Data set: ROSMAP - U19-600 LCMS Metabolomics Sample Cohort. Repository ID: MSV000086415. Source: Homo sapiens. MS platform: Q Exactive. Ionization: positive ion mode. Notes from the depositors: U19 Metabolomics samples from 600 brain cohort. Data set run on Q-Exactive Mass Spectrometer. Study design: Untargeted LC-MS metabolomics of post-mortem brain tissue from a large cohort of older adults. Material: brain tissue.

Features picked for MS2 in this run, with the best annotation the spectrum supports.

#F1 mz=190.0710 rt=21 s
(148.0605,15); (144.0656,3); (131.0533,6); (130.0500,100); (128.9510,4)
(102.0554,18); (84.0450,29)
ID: N-acetyl-dl-glutamic acid, C7H11NO5, [M+H]+, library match (level 2). SMILES CC(=O)NC(CCC(=O)O)C(=O)O A positional isomer or stereoisomer could give the same spectrum. Compound class: Organic acids and derivatives / Carboxylic acids and derivatives.
Assigned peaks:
  148.0605 C5H10NO4+ loss of C2H2O
  144.0656 C6H10NO3+ loss of CH2O2
  130.0500 C5H8NO3+ loss of C2H4O2
  102.0554 C4H8NO2+ loss of C3H4O3
  84.0450 C4H6NO+

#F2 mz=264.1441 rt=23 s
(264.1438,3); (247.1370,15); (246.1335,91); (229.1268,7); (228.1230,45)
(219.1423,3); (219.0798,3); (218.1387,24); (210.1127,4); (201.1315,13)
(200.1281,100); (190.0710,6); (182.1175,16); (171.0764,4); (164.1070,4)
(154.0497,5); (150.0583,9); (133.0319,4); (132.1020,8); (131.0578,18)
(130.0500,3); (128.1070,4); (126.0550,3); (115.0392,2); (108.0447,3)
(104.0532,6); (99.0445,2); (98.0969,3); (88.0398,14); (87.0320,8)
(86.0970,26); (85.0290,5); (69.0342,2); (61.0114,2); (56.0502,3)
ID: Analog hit: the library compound | CC(C)CC(NC(C=O)C(O)C(O)C(O)CO)C(=O)O | [M+H]+ | delta -30.0106 | -CH2O. That gives C11H21NO6 ([M+H]+). Treat the relationship as a lead only.
Assigned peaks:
  264.1438 C11H22NO6+ (precursor)
  246.1335 C11H20NO5+ loss of H2O
  228.1230 C11H18NO4+ loss of 2 H2O
  218.1387 C10H20NO4+ loss of CH2O2
  210.1127 C11H16NO3+ loss of 3 H2O
  200.1281 C10H18NO3+ loss of CH2O2 + H2O
  190.0710 C7H12NO5+ loss of C4H10O
  182.1175 C10H16NO2+ loss of CH6O4
  164.1070 C10H14NO+
  132.1020 C6H14NO2+
  130.0500 C5H8NO3+
  128.1070 C7H14NO+
  126.0550 C6H8NO2+
  99.0445 C5H7O2+
  98.0969 C6H12N+
  88.0398 C3H6NO2+
  86.0970 C5H12N+
  85.0290 C4H5O2+
  69.0342 C4H5O+

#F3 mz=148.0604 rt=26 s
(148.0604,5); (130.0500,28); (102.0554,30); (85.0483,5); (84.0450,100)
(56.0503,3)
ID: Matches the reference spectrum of glutamic acid. Formula C5H9NO4, ion [M+H]+, structure NC(CCC(=O)O)C(=O)O. A positional isomer or stereoisomer could give the same spectrum. Belongs to Organic acids and derivatives > Carboxylic acids and derivatives.
Assigned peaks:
  148.0604 C5H10NO4+ (precursor)
  130.0500 C5H8NO3+ loss of H2O
  102.0554 C4H8NO2+ loss of CH2O2
  84.0450 C4H6NO+ loss of CH2O2 + H2O
  56.0503 C3H6N+ loss of C2H4O4

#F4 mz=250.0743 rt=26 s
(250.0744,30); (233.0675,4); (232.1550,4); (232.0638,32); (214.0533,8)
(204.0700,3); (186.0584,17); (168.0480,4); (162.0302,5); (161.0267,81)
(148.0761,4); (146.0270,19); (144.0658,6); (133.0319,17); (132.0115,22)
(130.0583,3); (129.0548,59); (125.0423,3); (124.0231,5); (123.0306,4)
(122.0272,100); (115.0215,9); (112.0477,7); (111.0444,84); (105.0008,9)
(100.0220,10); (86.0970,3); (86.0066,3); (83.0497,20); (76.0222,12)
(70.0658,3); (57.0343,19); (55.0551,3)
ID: Ion C9H16NO5S+, likely [M+H]+ of C9H15NO5S; structure open. (p = 0.96).
Chance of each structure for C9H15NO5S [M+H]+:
  CCC(=O)CC(SCC(N)C(=O)O)C(=O)O (in silico), p=0.12
  other, p=0.88
Assigned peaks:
  250.0744 C9H16NO5S+ (precursor)
  232.0638 C9H14NO4S+ loss of H2O
  214.0533 C9H12NO3S+ loss of 2 H2O
  186.0584 C8H12NO2S+ loss of CH2O2 + H2O
  168.0480 C8H10NOS+ loss of CH6O4
  161.0267 C6H9O3S+ loss of C3H7NO2
  146.0270 C5H8NO2S+
  144.0658 C6H10NO3+
  133.0319 C5H9O2S+
  132.0115 C4H6NO2S+
  129.0548 C6H9O3+
  122.0272 C3H8NO2S+
  115.0215 C5H7OS+
  111.0444 C6H7O2+
  105.0008 C3H5O2S+
  100.0220 C4H6NS+
  83.0497 C5H7O+
  76.0222 C2H6NS+
  57.0343 C3H5O+

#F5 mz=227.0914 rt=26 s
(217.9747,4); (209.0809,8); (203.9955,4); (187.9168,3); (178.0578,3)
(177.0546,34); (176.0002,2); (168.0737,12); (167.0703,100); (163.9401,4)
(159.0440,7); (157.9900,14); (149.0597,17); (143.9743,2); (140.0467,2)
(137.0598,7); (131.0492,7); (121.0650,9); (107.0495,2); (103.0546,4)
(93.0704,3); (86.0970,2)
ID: Ion C11H15O5+, likely [M+H]+ of C11H14O5; structure open. (p = 0.96).
Assigned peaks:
  209.0809 C11H13O4+ loss of H2O
  177.0546 C10H9O3+ loss of CH6O2
  167.0703 C9H11O3+ loss of C2H4O2
  159.0440 C10H7O2+ loss of CH8O3
  149.0597 C9H9O2+ loss of C2H6O3
  137.0598 C8H9O2+ loss of C3H6O3
  131.0492 C9H7O+ loss of C2H8O4
  121.0650 C8H9O+
  103.0546 C8H7+

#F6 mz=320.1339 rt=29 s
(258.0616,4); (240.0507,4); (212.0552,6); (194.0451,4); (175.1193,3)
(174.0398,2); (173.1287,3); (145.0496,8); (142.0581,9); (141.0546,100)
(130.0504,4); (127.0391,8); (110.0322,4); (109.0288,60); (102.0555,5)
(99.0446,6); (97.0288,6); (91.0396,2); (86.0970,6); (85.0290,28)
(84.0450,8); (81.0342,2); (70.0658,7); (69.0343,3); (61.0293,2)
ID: The ion is C13H22NO8+. (p = 1.00).
Assigned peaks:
  258.0616 C10H12NO7+ loss of C3H10O
  145.0496 C6H9O4+
  141.0546 C7H9O3+
  127.0391 C6H7O3+
  109.0288 C6H5O2+
  99.0446 C5H7O2+
  97.0288 C5H5O2+
  85.0290 C4H5O2+

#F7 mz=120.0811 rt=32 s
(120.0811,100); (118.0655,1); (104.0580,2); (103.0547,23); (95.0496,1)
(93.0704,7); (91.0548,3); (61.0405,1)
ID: The ion is C8H10N+. (p = 1.00).
Assigned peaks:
  120.0811 C8H10N+ (precursor)
  103.0547 C8H7+ loss of NH3
  93.0704 C7H9+ loss of HCN
  91.0548 C7H7+ loss of CH3N

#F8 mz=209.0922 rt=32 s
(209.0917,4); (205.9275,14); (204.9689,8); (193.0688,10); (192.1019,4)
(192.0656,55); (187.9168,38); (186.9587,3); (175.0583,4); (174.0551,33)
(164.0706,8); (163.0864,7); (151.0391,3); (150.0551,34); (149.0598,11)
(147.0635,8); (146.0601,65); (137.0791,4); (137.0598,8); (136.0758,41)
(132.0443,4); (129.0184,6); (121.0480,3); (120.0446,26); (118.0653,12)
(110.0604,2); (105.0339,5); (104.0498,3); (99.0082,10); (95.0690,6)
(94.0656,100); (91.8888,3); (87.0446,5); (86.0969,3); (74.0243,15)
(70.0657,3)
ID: C10H12N2O3, [M+H]+: Kynurenine or an isomer (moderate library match). Nc1ccccc1C(=O)CC(N)C(=O)O.
Assigned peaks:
  209.0917 C10H13N2O3+ (precursor)
  192.0656 C10H10NO3+ loss of NH3
  174.0551 C10H8NO2+ loss of H2O + NH3
  164.0706 C9H10NO2+ loss of CH3NO
  163.0864 C9H11N2O+ loss of CH2O2
  150.0551 C8H8NO2+ loss of C2H5NO
  146.0601 C9H8NO+ loss of CH5NO2
  136.0758 C8H10NO+ loss of C2H3NO2
  132.0443 C8H6NO+ loss of C2H7NO2
  120.0446 C7H6NO+ loss of C3H7NO2
  118.0653 C8H8N+ loss of C2H5NO3
  104.0498 C7H6N+
  99.0082 C4H3O3+
  94.0656 C6H8N+
  74.0243 C2H4NO2+

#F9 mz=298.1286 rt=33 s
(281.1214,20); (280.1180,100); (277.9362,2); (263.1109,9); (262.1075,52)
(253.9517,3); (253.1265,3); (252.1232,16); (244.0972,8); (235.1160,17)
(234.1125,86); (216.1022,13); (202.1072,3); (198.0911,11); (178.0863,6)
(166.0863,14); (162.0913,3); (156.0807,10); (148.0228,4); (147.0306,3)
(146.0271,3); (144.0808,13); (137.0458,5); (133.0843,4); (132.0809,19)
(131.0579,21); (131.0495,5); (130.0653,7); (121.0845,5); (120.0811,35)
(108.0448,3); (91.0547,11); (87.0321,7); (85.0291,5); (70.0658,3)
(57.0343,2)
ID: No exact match. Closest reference: a known compound, O=CC(NC(Cc1ccccc1)C(=O)O)C(O)C(O)C(O)CO ([M+H]+ 328.1391), shifted by -30.0106 (-CH2O). Likely C14H19NO6, observed as [M+H]+. Treat the relationship as a lead only.
Assigned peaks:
  280.1180 C14H18NO5+ loss of H2O
  262.1075 C14H16NO4+ loss of 2 H2O
  252.1232 C13H18NO4+ loss of CH2O2
  244.0972 C14H14NO3+ loss of 3 H2O
  234.1125 C13H16NO3+ loss of CH2O2 + H2O
  216.1022 C13H14NO2+ loss of CH6O4
  198.0911 C13H12NO+
  178.0863 C10H12NO2+
  166.0863 C9H12NO2+
  162.0913 C10H12NO+
  156.0807 C11H10N+
  144.0808 C10H10N+
  132.0809 C9H10N+
  131.0495 C9H7O+
  130.0653 C9H8N+
  120.0811 C8H10N+
  91.0547 C7H7+
  85.0291 C4H5O2+

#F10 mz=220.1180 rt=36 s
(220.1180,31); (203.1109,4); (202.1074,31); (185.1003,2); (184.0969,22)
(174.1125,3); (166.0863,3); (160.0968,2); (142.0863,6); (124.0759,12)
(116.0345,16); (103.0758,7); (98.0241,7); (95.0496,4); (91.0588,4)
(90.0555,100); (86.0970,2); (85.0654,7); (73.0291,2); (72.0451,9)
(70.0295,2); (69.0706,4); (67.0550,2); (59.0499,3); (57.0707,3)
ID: C9H17NO5, seen as [M+H]+. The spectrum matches pantothenic acid, CC(C)(CO)C(O)C(=O)NCCC(=O)O (MSI level 2). No standard was run, so an isomer is possible. Compound class: Organic oxygen compounds > Organooxygen compounds.
Assigned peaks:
  220.1180 C9H18NO5+ (precursor)
  202.1074 C9H16NO4+ loss of H2O
  184.0969 C9H14NO3+ loss of 2 H2O
  174.1125 C8H16NO3+ loss of CH2O2
  166.0863 C9H12NO2+ loss of 3 H2O
  160.0968 C7H14NO3+ loss of C2H4O2
  142.0863 C7H12NO2+ loss of C2H6O3
  124.0759 C7H10NO+ loss of C2H8O4
  116.0345 C4H6NO3+
  103.0758 C5H11O2+
  98.0241 C4H4NO2+
  95.0496 C6H7O+
  90.0555 C3H8NO2+
  86.0970 C5H12N+
  85.0654 C5H9O+
  73.0291 C3H5O2+
  72.0451 C3H6NO+
  70.0295 C3H4NO+
  69.0706 C5H9+
  67.0550 C5H7+
  59.0499 C3H7O+
  57.0707 C4H9+

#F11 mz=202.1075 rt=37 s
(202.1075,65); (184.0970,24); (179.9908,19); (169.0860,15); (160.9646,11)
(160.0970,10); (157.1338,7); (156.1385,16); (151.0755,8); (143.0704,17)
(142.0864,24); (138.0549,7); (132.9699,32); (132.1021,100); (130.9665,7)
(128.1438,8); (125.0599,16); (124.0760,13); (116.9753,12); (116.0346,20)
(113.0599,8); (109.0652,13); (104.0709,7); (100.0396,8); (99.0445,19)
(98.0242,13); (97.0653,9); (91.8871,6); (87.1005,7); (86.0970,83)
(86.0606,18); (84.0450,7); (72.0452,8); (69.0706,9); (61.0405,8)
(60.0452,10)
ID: The ion is C9H16NO4+. (p = 1.00).
Chance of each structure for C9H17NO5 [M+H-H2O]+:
  pantothenic acid, CC(C)(CO)C(O)C(=O)NCCC(=O)O, p=0.10
  other, p=0.90
Assigned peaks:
  202.1075 C9H16NO4+ (precursor)
  184.0970 C9H14NO3+ loss of H2O
  160.0970 C7H14NO3+ loss of C2H2O
  143.0704 C7H11O3+ loss of C2H5NO
  142.0864 C7H12NO2+ loss of C2H4O2
  138.0549 C7H8NO2+ loss of C2H8O2
  132.1021 C6H14NO2+ loss of C3H2O2
  125.0599 C7H9O2+ loss of C2H7NO2
  124.0760 C7H10NO+ loss of C2H6O3
  116.0346 C4H6NO3+ loss of C5H10O
  113.0599 C6H9O2+ loss of C3H7NO2
  109.0652 C7H9O+ loss of C2H7NO3
  104.0709 C4H10NO2+ loss of C5H6O2
  100.0396 C4H6NO2+
  99.0445 C5H7O2+
  98.0242 C4H4NO2+
  97.0653 C6H9O+
  86.0970 C5H12N+
  86.0606 C4H8NO+
  84.0450 C4H6NO+
  72.0452 C3H6NO+
  69.0706 C5H9+
  60.0452 C2H6NO+

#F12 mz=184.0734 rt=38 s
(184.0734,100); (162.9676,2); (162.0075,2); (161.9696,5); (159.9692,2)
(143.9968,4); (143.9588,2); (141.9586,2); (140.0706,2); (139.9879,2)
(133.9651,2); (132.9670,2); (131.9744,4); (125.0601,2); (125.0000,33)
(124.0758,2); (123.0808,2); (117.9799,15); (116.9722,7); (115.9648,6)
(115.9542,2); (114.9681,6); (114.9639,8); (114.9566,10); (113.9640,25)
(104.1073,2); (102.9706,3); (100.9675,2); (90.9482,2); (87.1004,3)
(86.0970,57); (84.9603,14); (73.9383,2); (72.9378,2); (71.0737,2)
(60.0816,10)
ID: The ion is C5H15NO4P+. (p = 1.00).
Assigned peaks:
  184.0734 C5H15NO4P+ (precursor)
  125.0000 C2H6O4P+ loss of C3H9N
  86.0970 C5H12N+ loss of H3PO4
  60.0816 C3H10N+

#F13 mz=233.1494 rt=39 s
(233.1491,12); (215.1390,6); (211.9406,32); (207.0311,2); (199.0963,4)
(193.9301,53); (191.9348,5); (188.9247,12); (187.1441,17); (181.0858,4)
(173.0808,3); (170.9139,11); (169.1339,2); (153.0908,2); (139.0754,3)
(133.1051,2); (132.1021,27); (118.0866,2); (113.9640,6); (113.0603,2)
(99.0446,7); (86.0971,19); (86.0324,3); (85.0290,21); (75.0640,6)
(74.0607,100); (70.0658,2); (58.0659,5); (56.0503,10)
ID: Ion C10H21N2O4+, likely [M+H]+ of C10H20N2O4; structure open. Likely class: Carboxylic acids and derivatives. (p = 0.99).
Chance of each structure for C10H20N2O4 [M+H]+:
  Threonylleucine, CC(C)CC(NC(=O)C(N)C(C)O)C(=O)O, p=0.18
  Thr-Ile, CCC(C)C(NC(=O)C(N)C(C)O)C(=O)O, p=0.05
  other, p=0.77
Assigned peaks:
  233.1491 C10H21N2O4+ (precursor)
  215.1390 C10H19N2O3+ loss of H2O
  187.1441 C9H19N2O2+ loss of CH2O2
  132.1021 C6H14NO2+
  99.0446 C5H7O2+
  86.0971 C5H12N+
  85.0290 C4H5O2+
  74.0607 C3H8NO+
  58.0659 C3H8N+
  56.0503 C3H6N+

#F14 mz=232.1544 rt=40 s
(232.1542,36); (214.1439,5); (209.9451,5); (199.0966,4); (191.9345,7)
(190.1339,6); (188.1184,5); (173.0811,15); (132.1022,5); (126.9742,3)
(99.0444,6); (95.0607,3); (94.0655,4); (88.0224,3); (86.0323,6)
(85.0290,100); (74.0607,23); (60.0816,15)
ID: Fragments are those of a acylcarnitine. Mass fits CAR 4:0, C11H21NO4, as [M+H]+.
Assigned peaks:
  232.1542 C11H22NO4+ (precursor)
  214.1439 C11H20NO3+ loss of H2O
  173.0811 C8H13O4+ loss of C3H9N
  132.1022 C6H14NO2+
  99.0444 C5H7O2+
  85.0290 C4H5O2+
  74.0607 C3H8NO+
  60.0816 C3H10N+

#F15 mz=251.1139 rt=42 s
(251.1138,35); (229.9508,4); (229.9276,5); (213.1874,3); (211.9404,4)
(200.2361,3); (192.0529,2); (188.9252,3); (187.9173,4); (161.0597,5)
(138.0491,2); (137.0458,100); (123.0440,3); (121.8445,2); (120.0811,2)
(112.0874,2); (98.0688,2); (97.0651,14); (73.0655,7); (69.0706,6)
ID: Ion C11H15N4O3+, likely [M+H]+ of C11H14N4O3; structure open. (p = 0.94).
Chance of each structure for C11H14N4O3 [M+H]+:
  O=C(O)CCCCCn1cnc2c(=O)[nH]cnc21 (in silico), p=0.18
  Aristeromycin M, CC1CC(n2cnc3c(=O)[nH]cnc32)C(O)C1O, p=0.06
  other, p=0.76
Assigned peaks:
  251.1138 C11H15N4O3+ (precursor)
  137.0458 C5H5N4O+
  97.0651 C6H9O+
  73.0655 C4H9O+
  69.0706 C5H9+

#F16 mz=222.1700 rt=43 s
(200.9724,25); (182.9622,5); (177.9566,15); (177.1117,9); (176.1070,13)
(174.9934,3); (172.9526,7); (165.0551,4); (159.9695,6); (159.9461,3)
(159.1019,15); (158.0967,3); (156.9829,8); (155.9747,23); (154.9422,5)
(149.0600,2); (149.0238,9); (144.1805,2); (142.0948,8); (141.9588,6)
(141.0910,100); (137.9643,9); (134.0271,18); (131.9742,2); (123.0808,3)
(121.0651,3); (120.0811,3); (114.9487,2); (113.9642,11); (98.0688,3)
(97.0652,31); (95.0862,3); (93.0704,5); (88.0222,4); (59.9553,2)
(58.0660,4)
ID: Ion C10H24NO4+, likely [M+NH4]+ of C10H20O4; structure open. (p = 0.98).
Assigned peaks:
  177.1117 C8H17O4+ loss of C2H7N
  159.1019 C8H15O3+ loss of C2H9NO
  141.0910 C8H13O2+ loss of C2H11NO2
  97.0652 C6H9O+
  93.0704 C7H9+

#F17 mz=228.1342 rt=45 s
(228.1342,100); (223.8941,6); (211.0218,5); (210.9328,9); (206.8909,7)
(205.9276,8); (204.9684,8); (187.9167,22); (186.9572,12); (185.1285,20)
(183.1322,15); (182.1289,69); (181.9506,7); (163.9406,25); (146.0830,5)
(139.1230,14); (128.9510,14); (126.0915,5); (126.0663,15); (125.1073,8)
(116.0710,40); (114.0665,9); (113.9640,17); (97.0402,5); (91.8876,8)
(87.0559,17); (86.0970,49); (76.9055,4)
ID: Ion C10H18N3O3+, likely [M+H]+ of C10H17N3O3; structure open. Likely class: Carboxylic acids and derivatives. (p = 0.93).
Assigned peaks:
  228.1342 C10H18N3O3+ (precursor)
  185.1285 C9H17N2O2+ loss of HNCO
  182.1289 C9H16N3O+ loss of CH2O2
  139.1230 C8H15N2+ loss of C2H3NO3
  126.0915 C7H12NO+
  126.0663 C5H8N3O+
  125.1073 C7H13N2+
  116.0710 C5H10NO2+
  114.0665 C4H8N3O+
  97.0402 C4H5N2O+
  87.0559 C3H7N2O+
  86.0970 C5H12N+

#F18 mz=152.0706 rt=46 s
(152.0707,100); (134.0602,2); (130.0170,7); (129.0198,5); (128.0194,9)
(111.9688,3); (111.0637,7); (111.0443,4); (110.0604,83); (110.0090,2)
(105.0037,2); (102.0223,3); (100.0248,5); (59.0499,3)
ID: Acetaminophen, CC(=O)Nc1ccc(O)cc1; C8H9NO2, [M+H]+. No standard was run. (p = 0.95).
Chance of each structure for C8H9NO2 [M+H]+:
  Acetaminophen, CC(=O)Nc1ccc(O)cc1, p=0.95
  other, p=0.05
Assigned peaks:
  152.0707 C8H10NO2+ (precursor)
  111.0443 C6H7O2+ loss of C2H3N
  110.0604 C6H8NO+ loss of C2H2O
